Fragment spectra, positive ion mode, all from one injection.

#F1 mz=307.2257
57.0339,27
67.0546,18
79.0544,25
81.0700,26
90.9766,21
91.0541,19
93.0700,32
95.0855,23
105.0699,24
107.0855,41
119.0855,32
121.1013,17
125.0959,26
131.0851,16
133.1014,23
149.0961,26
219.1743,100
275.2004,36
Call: Ion formula C19H31O3+; adduct and structure open. Retention 7.1 min.
Peak formulas, by exact mass: 57.0339: C3H5O+; 67.0546: C5H7+; 79.0544: C6H7+; 81.0700: C6H9+; 91.0541: C7H7+; 93.0700: C7H9+; 95.0855: C7H11+; 105.0699: C8H9+; 107.0855: C8H11+; 119.0855: C9H11+ loss of C10H20O3; 121.1013: C9H13+ loss of C10H18O3; 125.0959: C8H13O+ loss of C11H18O2; 131.0851: C10H11+ loss of C9H20O3; 133.1014: C10H13+ loss of C9H18O3; 149.0961: C10H13O+ loss of C9H18O2; 219.1743: C15H23O+ loss of C4H8O2; 275.2004: C18H27O2+ loss of CH4O

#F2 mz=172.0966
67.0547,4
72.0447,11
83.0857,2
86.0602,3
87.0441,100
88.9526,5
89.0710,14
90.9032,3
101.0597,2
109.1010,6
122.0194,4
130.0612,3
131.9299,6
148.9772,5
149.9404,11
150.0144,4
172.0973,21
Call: Ion formula C8H14NO3+; adduct and structure open. Retention 7.1 min.
Peak formulas, by exact mass: 72.0447: C3H6NO+ loss of C5H8O2; 87.0441: C4H7O2+ loss of C4H7NO; 172.0973: C8H14NO3+ precursor

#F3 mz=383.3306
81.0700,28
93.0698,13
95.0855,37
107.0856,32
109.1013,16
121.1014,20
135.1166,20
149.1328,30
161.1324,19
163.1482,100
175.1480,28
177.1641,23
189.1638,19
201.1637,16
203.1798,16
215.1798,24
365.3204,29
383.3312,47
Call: Ion formula C27H43O+; adduct and structure open. Retention 7.1 min.
Peak formulas, by exact mass: 81.0700: C6H9+; 93.0698: C7H9+; 95.0855: C7H11+; 107.0856: C8H11+; 109.1013: C8H13+; 121.1014: C9H13+; 135.1166: C10H15+; 149.1328: C11H17+; 161.1324: C12H17+; 163.1482: C12H19+; 175.1480: C13H19+; 177.1641: C13H21+; 189.1638: C14H21+ loss of C13H22O; 201.1637: C15H21+ loss of C12H22O; 203.1798: C15H23+ loss of C12H20O; 215.1798: C16H23+ loss of C11H20O; 365.3204: C27H41+ loss of H2O; 383.3312: C27H43O+ precursor

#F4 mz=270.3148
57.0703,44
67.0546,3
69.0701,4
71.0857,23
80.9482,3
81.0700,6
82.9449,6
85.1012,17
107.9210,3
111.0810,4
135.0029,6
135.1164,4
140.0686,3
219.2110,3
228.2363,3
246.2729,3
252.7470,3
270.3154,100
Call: Ion formula C18H40N+; adduct and structure open. Likely class: Organonitrogen compounds. Retention 7.2 min.
Peak formulas, by exact mass: 57.0703: C4H9+; 69.0701: C5H9+; 71.0857: C5H11+ loss of C13H29N; 85.1012: C6H13+ loss of C12H27N; 270.3154: C18H40N+ precursor

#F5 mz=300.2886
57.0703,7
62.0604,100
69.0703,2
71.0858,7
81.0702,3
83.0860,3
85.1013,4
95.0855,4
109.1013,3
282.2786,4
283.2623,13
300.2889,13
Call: [M+H]+, C18H37NO2, CCCCCCCCCCCCCCCC(=O)NCCO, Palmitoylethanolamide [level 2] In shorthand, NAE 16:0. Chain isomers are possible. Class: Organic acids and derivatives / Carboximidic acids and derivatives. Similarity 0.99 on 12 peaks. Retention 7.2 min.
Peak formulas, by exact mass: 57.0703: C4H9+; 62.0604: C2H8NO+; 69.0703: C5H9+; 71.0858: C5H11+; 81.0702: C6H9+; 83.0860: C6H11+; 85.1013: C6H13+; 95.0855: C7H11+; 109.1013: C8H13+ loss of C10H25NO2; 282.2786: C18H36NO+ loss of H2O; 283.2623: C18H35O2+ loss of NH3; 300.2889: C18H38NO2+ precursor

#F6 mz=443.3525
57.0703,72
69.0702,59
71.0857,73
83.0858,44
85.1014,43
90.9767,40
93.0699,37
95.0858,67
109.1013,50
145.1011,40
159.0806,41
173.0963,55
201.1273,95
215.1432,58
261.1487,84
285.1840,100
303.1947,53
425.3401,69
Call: The ion is best explained as C29H47O3+. Retention 7.2 min.
Peak formulas, by exact mass: 57.0703: C4H9+; 69.0702: C5H9+; 71.0857: C5H11+; 83.0858: C6H11+; 85.1014: C6H13+; 93.0699: C7H9+; 95.0858: C7H11+; 109.1013: C8H13+; 145.1011: C11H13+; 159.0806: C11H11O+; 173.0963: C12H13O+; 201.1273: C14H17O+; 215.1432: C15H19O+; 261.1487: C16H21O3+ loss of C13H26; 285.1840: C19H25O2+ loss of C10H22O; 303.1947: C19H27O3+ loss of C10H20; 425.3401: C29H45O2+ loss of H2O

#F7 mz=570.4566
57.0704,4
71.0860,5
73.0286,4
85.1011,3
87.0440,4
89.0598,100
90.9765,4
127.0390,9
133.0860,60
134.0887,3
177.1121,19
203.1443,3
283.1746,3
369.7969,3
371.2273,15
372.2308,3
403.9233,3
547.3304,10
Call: Likely formula C29H60O9 ([M+NH4]+, ion C29H64NO9+). Likely class: Organooxygen compounds. Retention 7.3 min.
Peak formulas, by exact mass: 57.0704: C4H9+; 71.0860: C5H11+; 89.0598: C4H9O2+; 127.0390: C6H7O3+; 133.0860: C6H13O3+; 177.1121: C8H17O4+; 371.2273: C16H35O9+ loss of C13H29N
Structure candidates for C29H60O9 [M+NH4]+, most likely first: CCCCCCCCCCCC(C)OCCOCCOCCOCCOCCOCCOCCOCCO, p=26%; CCCCCCCCCCCCCOCCOCCOCCOCCOCCOCCOCCOCCO, p=14%; CCCCCCCCCCC(CC)OCCOCCOCCOCCOCCOCCOCCOCCO (in silico), p=4%; CCCCCCC(CCCCCC)OCCOCCOCCOCCOCCOCCOCCOCCO (in silico), p=3%; something else, p=53%

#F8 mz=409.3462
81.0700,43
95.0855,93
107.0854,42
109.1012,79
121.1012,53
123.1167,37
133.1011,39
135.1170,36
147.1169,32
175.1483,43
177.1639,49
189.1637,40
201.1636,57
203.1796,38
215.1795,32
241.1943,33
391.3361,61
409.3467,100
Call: Ion formula C29H45O+; adduct and structure open. Retention 7.3 min.
Peak formulas, by exact mass: 81.0700: C6H9+; 95.0855: C7H11+; 107.0854: C8H11+; 109.1012: C8H13+; 121.1012: C9H13+; 123.1167: C9H15+; 133.1011: C10H13+; 135.1170: C10H15+; 147.1169: C11H15+; 175.1483: C13H19+; 177.1639: C13H21+; 189.1637: C14H21+; 201.1636: C15H21+; 203.1796: C15H23+; 215.1795: C16H23+ loss of C13H22O; 241.1943: C18H25+ loss of C11H20O; 391.3361: C29H43+ loss of H2O; 409.3467: C29H45O+ precursor

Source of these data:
Organism: Mus musculus
MS platform: Q Exactive
Preparation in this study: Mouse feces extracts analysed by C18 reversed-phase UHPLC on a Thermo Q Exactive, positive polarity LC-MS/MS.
Run details: genotype: ob/ob leptin-deficient; medium: normal chow diet; material: feces
Project: SEED - Fpr1
MassIVE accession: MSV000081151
